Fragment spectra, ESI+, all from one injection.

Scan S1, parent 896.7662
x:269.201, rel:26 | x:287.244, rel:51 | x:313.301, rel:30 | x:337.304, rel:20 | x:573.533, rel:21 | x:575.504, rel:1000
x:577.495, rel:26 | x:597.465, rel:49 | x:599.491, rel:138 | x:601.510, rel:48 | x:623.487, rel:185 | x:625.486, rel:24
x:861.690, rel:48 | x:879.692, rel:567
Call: Composition C57H102NO6+; not identified further. Retention time: 26.9 min.
Peak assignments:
  575.504: C40H65NO+•
  599.491: C38H65NO4+•
  623.487: C40H65NO4+•

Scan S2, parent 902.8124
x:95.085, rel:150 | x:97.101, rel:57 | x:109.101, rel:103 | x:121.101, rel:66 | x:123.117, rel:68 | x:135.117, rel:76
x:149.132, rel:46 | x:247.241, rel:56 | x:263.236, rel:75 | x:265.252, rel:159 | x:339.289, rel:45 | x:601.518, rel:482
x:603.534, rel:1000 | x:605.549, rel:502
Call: Level 3: TG 54:3 | C57H104O6 | [M+NH4]+. Retention time: 28.0 min.
Peak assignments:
  95.085: C7H11+
  97.101: C7H13+
  109.101: C8H13+
  121.101: C9H13+
  123.117: C9H15+
  135.117: C10H15+
  149.132: C11H17+
  247.241: C18H31+
  263.236: C18H31O+
  265.252: C18H33O+
  339.289: C21H39O3+
  601.518: C39H69O4+
  603.534: C39H71O4+
  605.549: C39H73O4+

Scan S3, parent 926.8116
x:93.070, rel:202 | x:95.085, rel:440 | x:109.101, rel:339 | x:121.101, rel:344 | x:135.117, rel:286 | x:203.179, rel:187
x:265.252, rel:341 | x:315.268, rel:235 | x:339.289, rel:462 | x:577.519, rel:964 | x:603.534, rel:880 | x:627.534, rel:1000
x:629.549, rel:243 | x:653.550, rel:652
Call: triacylglycerol; TG 56:5; C59H104O6; [M+NH4]+. Retention time: 27.7 min.
Peak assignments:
  93.070: C7H9+
  95.085: C7H11+
  109.101: C8H13+
  121.101: C9H13+
  135.117: C10H15+
  203.179: C15H23+
  265.252: C18H33O+
  315.268: C22H35O+
  339.289: C21H39O3+
  577.519: C37H69O4+
  603.534: C39H71O4+
  627.534: C41H71O4+
  629.549: C41H73O4+
  653.550: C43H73O4+

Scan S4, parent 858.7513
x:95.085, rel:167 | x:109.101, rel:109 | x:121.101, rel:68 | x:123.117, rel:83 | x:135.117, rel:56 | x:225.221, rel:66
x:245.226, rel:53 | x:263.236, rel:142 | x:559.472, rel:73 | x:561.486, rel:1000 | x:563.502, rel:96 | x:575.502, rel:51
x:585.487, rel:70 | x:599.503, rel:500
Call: triacylglycerol; TG 51:4; C54H96O6; [M+NH4]+. Retention time: 26.8 min.
Peak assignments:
  95.085: C7H11+
  109.101: C8H13+
  121.101: C9H13+
  123.117: C9H15+
  135.117: C10H15+
  225.221: C15H29O+
  245.226: C18H29+
  263.236: C18H31O+
  559.472: C36H63O4+
  561.486: C36H65O4+
  563.502: C36H67O4+
  575.502: C37H67O4+
  585.487: C38H65O4+
  599.503: C39H67O4+

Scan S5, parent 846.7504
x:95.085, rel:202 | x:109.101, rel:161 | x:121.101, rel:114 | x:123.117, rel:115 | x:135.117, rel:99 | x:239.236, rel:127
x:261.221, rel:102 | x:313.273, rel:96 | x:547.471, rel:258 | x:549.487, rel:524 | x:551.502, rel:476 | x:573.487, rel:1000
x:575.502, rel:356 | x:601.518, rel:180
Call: Level 3: TG 50:3 | C53H96O6 | [M+NH4]+. Retention time: 27.1 min.
Peak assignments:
  95.085: C7H11+
  109.101: C8H13+
  121.101: C9H13+
  123.117: C9H15+
  135.117: C10H15+
  239.236: C16H31O+
  261.221: C18H29O+
  313.273: C19H37O3+
  547.471: C35H63O4+
  549.487: C35H65O4+
  551.502: C35H67O4+
  573.487: C37H65O4+
  575.502: C37H67O4+
  601.518: C39H69O4+

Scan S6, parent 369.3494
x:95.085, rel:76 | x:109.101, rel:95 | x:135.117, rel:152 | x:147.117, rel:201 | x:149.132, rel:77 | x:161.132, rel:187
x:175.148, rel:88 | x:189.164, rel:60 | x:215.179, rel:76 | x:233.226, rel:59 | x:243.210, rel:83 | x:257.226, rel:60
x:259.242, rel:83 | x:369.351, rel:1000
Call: Composition C27H45+; not identified further. Likely class: Steroids and steroid derivatives. Retention time: 27.6 min.
Peak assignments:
  95.085: C7H11+
  109.101: C8H13+
  135.117: C10H15+
  147.117: C11H15+
  149.132: C11H17+
  161.132: C12H17+
  175.148: C13H19+
  189.164: C14H21+
  215.179: C16H23+
  233.226: C17H29+
  243.210: C18H27+
  257.226: C19H29+
  259.242: C19H31+
  369.351: precursor

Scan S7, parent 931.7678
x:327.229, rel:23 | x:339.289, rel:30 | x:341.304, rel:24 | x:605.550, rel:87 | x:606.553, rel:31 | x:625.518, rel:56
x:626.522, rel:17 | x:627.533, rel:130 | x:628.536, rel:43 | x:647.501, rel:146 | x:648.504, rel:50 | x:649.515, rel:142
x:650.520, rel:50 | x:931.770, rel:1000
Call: C59H104NaO6+; most likely C59H104O6 as [M+Na]+. No structure assigned. Likely class: Glycerolipids. Retention time: 27.8 min.
Peak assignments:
  327.229: C20H32NaO2+
  339.289: C21H39O3+
  341.304: C21H41O3+
  605.550: C39H73O4+
  625.518: C41H69O4+
  647.501: C41H68NaO4+
  931.770: precursor

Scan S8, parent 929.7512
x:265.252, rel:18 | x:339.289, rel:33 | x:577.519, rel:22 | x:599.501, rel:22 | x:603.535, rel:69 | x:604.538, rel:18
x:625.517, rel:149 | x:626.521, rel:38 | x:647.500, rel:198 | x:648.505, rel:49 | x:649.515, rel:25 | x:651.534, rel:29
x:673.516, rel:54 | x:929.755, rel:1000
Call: Ion formula probably C59H102NaO6+. Retention time: 27.3 min.
Peak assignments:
  265.252: C18H33O+
  339.289: C21H39O3+
  577.519: C37H69O4+
  603.535: C39H71O4+
  651.534: C43H71O4+
  673.516: C43H70NaO4+
  929.755: precursor

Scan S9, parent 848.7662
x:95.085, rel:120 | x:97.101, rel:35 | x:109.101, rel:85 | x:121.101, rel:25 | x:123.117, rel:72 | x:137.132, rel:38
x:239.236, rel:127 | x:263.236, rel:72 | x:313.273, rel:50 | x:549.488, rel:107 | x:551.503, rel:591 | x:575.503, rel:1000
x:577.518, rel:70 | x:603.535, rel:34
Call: Level 3: TG 50:2 | C53H98O6 | [M+NH4]+. Retention time: 27.6 min.
Peak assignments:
  95.085: C7H11+
  109.101: C8H13+
  123.117: C9H15+
  239.236: C16H31O+
  263.236: C18H31O+
  313.273: C19H37O3+
  549.488: C35H65O4+
  551.503: C35H67O4+
  575.503: C37H67O4+
  577.518: C37H69O4+

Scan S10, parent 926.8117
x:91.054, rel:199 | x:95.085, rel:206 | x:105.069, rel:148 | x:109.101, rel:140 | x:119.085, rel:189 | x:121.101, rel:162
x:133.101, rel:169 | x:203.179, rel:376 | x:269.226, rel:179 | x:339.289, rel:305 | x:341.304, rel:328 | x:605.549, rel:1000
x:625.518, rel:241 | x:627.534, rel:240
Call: Level 3: TG 56:5 | C59H104O6 | [M+NH4]+. Retention time: 27.9 min.
Peak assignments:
  91.054: C7H7+
  95.085: C7H11+
  105.069: C8H9+
  109.101: C8H13+
  119.085: C9H11+
  121.101: C9H13+
  133.101: C10H13+
  203.179: C15H23+
  269.226: C20H29+
  339.289: C21H39O3+
  341.304: C21H41O3+
  605.549: C39H73O4+
  625.518: C41H69O4+
  627.534: C41H71O4+

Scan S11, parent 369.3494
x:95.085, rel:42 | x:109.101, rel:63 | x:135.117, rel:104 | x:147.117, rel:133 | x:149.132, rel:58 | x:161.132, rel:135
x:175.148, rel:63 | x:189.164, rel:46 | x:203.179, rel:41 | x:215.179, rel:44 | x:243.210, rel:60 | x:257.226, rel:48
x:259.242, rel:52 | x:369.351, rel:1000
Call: Composition C27H45+; not identified further. Retention time: 27.7 min.
Peak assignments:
  95.085: C7H11+
  109.101: C8H13+
  135.117: C10H15+
  147.117: C11H15+
  149.132: C11H17+
  161.132: C12H17+
  175.148: C13H19+
  189.164: C14H21+
  203.179: C15H23+
  215.179: C16H23+
  243.210: C18H27+
  257.226: C19H29+
  259.242: C19H31+
  369.351: precursor

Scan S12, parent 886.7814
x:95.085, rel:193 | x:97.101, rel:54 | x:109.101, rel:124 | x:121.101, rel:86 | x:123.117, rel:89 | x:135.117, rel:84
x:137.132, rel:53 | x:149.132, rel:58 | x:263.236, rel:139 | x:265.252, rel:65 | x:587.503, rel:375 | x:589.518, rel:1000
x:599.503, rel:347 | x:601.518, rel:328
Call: triacylglycerol; TG 53:4; C56H100O6; [M+NH4]+. Retention time: 27.3 min.
Peak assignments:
  95.085: C7H11+
  97.101: C7H13+
  109.101: C8H13+
  121.101: C9H13+
  123.117: C9H15+
  135.117: C10H15+
  137.132: C10H17+
  149.132: C11H17+
  263.236: C18H31O+
  265.252: C18H33O+
  587.503: C38H67O4+
  589.518: C38H69O4+
  599.503: C39H67O4+
  601.518: C39H69O4+

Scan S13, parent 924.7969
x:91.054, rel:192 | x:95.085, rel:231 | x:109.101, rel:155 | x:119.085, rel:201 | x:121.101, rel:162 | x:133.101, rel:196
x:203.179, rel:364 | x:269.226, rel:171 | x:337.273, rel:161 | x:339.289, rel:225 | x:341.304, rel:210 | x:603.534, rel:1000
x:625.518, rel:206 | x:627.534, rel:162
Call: Lipid: TG 56:6 (C59H102O6, [M+NH4]+). Retention time: 27.4 min.
Peak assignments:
  91.054: C7H7+
  95.085: C7H11+
  109.101: C8H13+
  119.085: C9H11+
  121.101: C9H13+
  133.101: C10H13+
  203.179: C15H23+
  269.226: C20H29+
  337.273: C21H37O3+
  339.289: C21H39O3+
  341.304: C21H41O3+
  603.534: C39H71O4+
  625.518: C41H69O4+
  627.534: C41H71O4+

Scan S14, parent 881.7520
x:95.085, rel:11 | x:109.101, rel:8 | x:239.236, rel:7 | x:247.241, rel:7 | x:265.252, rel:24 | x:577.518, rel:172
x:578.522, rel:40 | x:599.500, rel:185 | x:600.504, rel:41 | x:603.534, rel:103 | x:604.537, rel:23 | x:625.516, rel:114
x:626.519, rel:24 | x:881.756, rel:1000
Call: C55H102NaO6+; most likely C55H102O6 as [M+Na]+. No structure assigned. Likely class: Glycerolipids. Retention time: 27.9 min.
Peak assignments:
  95.085: C7H11+
  109.101: C8H13+
  265.252: C18H33O+
  577.518: C37H69O4+
  603.534: C39H71O4+
  625.516: C39H70NaO4+
  881.756: precursor

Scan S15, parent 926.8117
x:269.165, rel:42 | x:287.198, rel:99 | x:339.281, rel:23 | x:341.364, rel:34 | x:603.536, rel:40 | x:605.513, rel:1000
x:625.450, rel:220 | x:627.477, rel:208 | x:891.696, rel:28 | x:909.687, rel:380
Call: Ion formula probably C59H108NO6+. Retention time: 27.9 min.
Peak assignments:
  605.513: C38H69O5+

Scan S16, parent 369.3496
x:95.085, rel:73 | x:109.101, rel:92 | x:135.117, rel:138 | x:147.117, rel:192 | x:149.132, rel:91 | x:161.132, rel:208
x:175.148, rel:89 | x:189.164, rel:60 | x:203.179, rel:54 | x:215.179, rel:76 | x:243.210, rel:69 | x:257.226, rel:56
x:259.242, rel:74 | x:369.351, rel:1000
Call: Composition C27H45+; not identified further. Retention time: 27.5 min.
Peak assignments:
  95.085: C7H11+
  109.101: C8H13+
  135.117: C10H15+
  147.117: C11H15+
  149.132: C11H17+
  161.132: C12H17+
  175.148: C13H19+
  189.164: C14H21+
  203.179: C15H23+
  215.179: C16H23+
  243.210: C18H27+
  257.226: C19H29+
  259.242: C19H31+
  369.351: precursor

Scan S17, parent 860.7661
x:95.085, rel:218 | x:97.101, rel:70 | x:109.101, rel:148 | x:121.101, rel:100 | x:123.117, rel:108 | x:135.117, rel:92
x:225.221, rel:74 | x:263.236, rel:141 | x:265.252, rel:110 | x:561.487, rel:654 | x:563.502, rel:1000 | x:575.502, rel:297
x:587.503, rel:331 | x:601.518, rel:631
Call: Level 3: TG 51:3 | C54H98O6 | [M+NH4]+. Retention time: 27.3 min.
Peak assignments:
  95.085: C7H11+
  97.101: C7H13+
  109.101: C8H13+
  121.101: C9H13+
  123.117: C9H15+
  135.117: C10H15+
  225.221: C15H29O+
  263.236: C18H31O+
  265.252: C18H33O+
  561.487: C36H65O4+
  563.502: C36H67O4+
  575.502: C37H67O4+
  587.503: C38H67O4+
  601.518: C39H69O4+

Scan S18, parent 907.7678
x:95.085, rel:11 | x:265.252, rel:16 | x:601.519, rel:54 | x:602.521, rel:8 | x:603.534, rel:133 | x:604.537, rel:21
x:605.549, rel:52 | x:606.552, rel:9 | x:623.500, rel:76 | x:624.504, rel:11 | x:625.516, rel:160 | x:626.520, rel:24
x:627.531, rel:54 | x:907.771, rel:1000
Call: C57H104NaO6+; most likely C57H104O6 as [M+Na]+. No structure assigned. Retention time: 27.9 min.
Peak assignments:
  95.085: C7H11+
  265.252: C18H33O+
  601.519: C39H69O4+
  603.534: C39H71O4+
  605.549: C39H73O4+
  623.500: C39H68NaO4+
  907.771: precursor

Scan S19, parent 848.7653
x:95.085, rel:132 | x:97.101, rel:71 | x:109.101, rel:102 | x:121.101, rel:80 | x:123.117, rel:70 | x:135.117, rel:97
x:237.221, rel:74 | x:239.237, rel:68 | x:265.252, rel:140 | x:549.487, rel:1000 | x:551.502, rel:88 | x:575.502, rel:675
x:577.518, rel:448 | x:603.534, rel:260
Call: Lipid: TG 50:2 (C53H98O6, [M+NH4]+). Retention time: 27.4 min.
Peak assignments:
  95.085: C7H11+
  97.101: C7H13+
  109.101: C8H13+
  121.101: C9H13+
  123.117: C9H15+
  135.117: C10H15+
  237.221: C16H29O+
  239.237: C16H31O+
  265.252: C18H33O+
  549.487: C35H65O4+
  551.502: C35H67O4+
  575.502: C37H67O4+
  577.518: C37H69O4+
  603.534: C39H71O4+

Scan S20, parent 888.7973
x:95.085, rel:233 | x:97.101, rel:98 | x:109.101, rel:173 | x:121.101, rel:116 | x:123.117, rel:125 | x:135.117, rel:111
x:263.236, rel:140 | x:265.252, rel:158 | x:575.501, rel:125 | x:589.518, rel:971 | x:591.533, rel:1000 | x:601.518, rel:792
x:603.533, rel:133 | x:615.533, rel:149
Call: Level 3: TG 53:3 | C56H102O6 | [M+NH4]+. Sum composition; the individual chains are not resolved. Retention time: 27.8 min.
Peak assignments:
  95.085: C7H11+
  97.101: C7H13+
  109.101: C8H13+
  121.101: C9H13+
  123.117: C9H15+
  135.117: C10H15+
  263.236: C18H31O+
  265.252: C18H33O+
  575.501: C37H67O4+
  589.518: C38H69O4+
  591.533: C38H71O4+
  601.518: C39H69O4+
  603.533: C39H71O4+
  615.533: C40H71O4+

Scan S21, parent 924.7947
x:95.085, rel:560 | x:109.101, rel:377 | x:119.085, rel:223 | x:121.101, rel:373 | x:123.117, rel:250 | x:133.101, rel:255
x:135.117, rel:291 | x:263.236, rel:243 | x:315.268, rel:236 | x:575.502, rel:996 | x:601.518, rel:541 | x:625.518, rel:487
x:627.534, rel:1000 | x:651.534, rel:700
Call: triacylglycerol; TG 56:6; C59H102O6; [M+NH4]+. Retention time: 27.2 min.
Peak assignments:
  95.085: C7H11+
  109.101: C8H13+
  119.085: C9H11+
  121.101: C9H13+
  123.117: C9H15+
  133.101: C10H13+
  135.117: C10H15+
  263.236: C18H31O+
  315.268: C22H35O+
  575.502: C37H67O4+
  601.518: C39H69O4+
  625.518: C41H69O4+
  627.534: C41H71O4+
  651.534: C43H71O4+

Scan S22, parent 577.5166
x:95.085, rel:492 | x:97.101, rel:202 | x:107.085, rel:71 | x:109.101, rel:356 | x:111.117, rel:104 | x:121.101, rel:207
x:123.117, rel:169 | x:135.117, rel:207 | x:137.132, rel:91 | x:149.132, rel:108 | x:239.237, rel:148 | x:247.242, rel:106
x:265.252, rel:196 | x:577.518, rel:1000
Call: Composition C37H69O4+; not identified further. Likely class: Glycerolipids. Retention time: 28.0 min.
Peak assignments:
  95.085: C7H11+
  97.101: C7H13+
  107.085: C8H11+
  109.101: C8H13+
  111.117: C8H15+
  121.101: C9H13+
  123.117: C9H15+
  135.117: C10H15+
  137.132: C10H17+
  149.132: C11H17+
  239.237: C16H31O+
  247.242: C18H31+
  265.252: C18H33O+
  577.518: precursor

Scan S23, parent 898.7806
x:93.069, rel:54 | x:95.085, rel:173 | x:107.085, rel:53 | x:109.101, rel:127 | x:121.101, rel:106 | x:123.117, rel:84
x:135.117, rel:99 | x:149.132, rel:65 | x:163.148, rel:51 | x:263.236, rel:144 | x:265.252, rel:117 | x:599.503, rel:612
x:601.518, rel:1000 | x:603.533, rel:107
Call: triacylglycerol; TG 54:5; C57H100O6; [M+NH4]+. Retention time: 27.1 min.
Peak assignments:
  93.069: C7H9+
  95.085: C7H11+
  107.085: C8H11+
  109.101: C8H13+
  121.101: C9H13+
  123.117: C9H15+
  135.117: C10H15+
  149.132: C11H17+
  163.148: C12H19+
  263.236: C18H31O+
  265.252: C18H33O+
  599.503: C39H67O4+
  601.518: C39H69O4+
  603.533: C39H71O4+

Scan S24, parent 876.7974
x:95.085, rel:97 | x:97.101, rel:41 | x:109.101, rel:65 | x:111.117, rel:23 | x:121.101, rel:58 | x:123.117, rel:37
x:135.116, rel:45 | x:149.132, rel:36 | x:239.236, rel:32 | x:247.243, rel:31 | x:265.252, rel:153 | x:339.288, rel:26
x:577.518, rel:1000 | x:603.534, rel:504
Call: [M+NH4]+ of TG 52:2, C55H102O6 (rule-based lipid annotation). Only the total of carbons and double bonds is known. Retention time: 27.8 min.
Peak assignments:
  95.085: C7H11+
  97.101: C7H13+
  109.101: C8H13+
  121.101: C9H13+
  135.116: C10H15+
  265.252: C18H33O+
  577.518: C37H69O4+
  603.534: C39H71O4+

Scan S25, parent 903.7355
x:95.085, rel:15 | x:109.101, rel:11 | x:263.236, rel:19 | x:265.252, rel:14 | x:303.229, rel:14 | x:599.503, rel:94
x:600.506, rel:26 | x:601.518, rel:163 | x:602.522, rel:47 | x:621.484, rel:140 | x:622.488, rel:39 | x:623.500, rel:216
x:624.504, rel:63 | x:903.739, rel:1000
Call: C57H100NaO6+; most likely C57H100O6 as [M+Na]+. No structure assigned. Retention time: 27.1 min.
Peak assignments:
  95.085: C7H11+
  109.101: C8H13+
  263.236: C18H31O+
  265.252: C18H33O+
  303.229: C18H32NaO2+
  599.503: C39H67O4+
  601.518: C39H69O4+
  903.739: precursor

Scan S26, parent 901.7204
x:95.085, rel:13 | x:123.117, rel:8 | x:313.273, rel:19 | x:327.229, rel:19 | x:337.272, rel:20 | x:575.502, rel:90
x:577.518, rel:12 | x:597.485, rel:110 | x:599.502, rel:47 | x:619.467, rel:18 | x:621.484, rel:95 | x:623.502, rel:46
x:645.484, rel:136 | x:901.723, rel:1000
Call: C57H98NaO6+; most likely C57H98O6 as [M+Na]+. No structure assigned. Likely class: Glycerolipids. Retention time: 27.0 min.
Peak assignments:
  95.085: C7H11+
  123.117: C9H15+
  313.273: C19H37O3+
  327.229: C20H32NaO2+
  337.272: C21H37O3+
  577.518: C37H69O4+
  619.467: C39H64NaO4+
  621.484: C39H66NaO4+
  645.484: C41H66NaO4+
  901.723: precursor

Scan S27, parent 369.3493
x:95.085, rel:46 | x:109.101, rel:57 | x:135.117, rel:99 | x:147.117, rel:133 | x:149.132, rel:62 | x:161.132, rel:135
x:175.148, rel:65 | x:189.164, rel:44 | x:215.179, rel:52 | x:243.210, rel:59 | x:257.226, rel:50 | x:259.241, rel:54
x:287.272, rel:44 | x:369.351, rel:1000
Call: Composition C27H45+; not identified further. Retention time: 27.9 min.
Peak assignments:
  95.085: C7H11+
  109.101: C8H13+
  135.117: C10H15+
  147.117: C11H15+
  149.132: C11H17+
  161.132: C12H17+
  175.148: C13H19+
  189.164: C14H21+
  215.179: C16H23+
  243.210: C18H27+
  257.226: C19H29+
  259.241: C19H31+
  287.272: C21H35+
  369.351: precursor

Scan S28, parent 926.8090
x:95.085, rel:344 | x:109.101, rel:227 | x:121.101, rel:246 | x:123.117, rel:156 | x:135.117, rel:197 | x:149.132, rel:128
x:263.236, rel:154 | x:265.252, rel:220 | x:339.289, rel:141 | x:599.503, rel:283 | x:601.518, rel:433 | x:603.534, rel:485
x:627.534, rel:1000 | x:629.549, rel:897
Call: [M+NH4]+ of TG 56:5, C59H104O6 (rule-based lipid annotation). Retention time: 27.6 min.
Peak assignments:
  95.085: C7H11+
  109.101: C8H13+
  121.101: C9H13+
  123.117: C9H15+
  135.117: C10H15+
  149.132: C11H17+
  263.236: C18H31O+
  265.252: C18H33O+
  339.289: C21H39O3+
  599.503: C39H67O4+
  601.518: C39H69O4+
  603.534: C39H71O4+
  627.534: C41H71O4+
  629.549: C41H73O4+

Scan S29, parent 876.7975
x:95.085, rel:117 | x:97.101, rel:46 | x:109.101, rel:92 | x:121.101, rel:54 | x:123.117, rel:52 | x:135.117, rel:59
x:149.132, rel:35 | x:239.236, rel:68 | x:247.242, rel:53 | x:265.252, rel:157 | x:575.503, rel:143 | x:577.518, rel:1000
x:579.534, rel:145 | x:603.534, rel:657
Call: triacylglycerol; TG 52:2; C55H102O6; [M+NH4]+. Retention time: 28.0 min.
Peak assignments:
  95.085: C7H11+
  97.101: C7H13+
  109.101: C8H13+
  121.101: C9H13+
  123.117: C9H15+
  135.117: C10H15+
  239.236: C16H31O+
  247.242: C18H31+
  265.252: C18H33O+
  575.503: C37H67O4+
  577.518: C37H69O4+
  579.534: C37H71O4+
  603.534: C39H71O4+

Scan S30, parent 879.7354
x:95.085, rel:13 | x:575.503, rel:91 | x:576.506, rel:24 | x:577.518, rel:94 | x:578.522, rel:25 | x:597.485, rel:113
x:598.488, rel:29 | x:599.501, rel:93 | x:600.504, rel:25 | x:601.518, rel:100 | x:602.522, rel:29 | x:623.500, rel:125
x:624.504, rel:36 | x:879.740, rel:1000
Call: C55H100NaO6+; most likely C55H100O6 as [M+Na]+. No structure assigned. Retention time: 27.5 min.
Peak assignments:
  95.085: C7H11+
  575.503: C37H67O4+
  577.518: C37H69O4+
  601.518: C39H69O4+
  623.500: C39H68NaO4+
  879.740: precursor

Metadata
Organism or sample type: Homo sapiens
Mass spectrometer: LTQ Velos ETD
Sample: material: blood plasma; clinical group: undiagnosed disease network participant (proband or relative); method: LC-MS/MS lipidomics, positive mode
Project: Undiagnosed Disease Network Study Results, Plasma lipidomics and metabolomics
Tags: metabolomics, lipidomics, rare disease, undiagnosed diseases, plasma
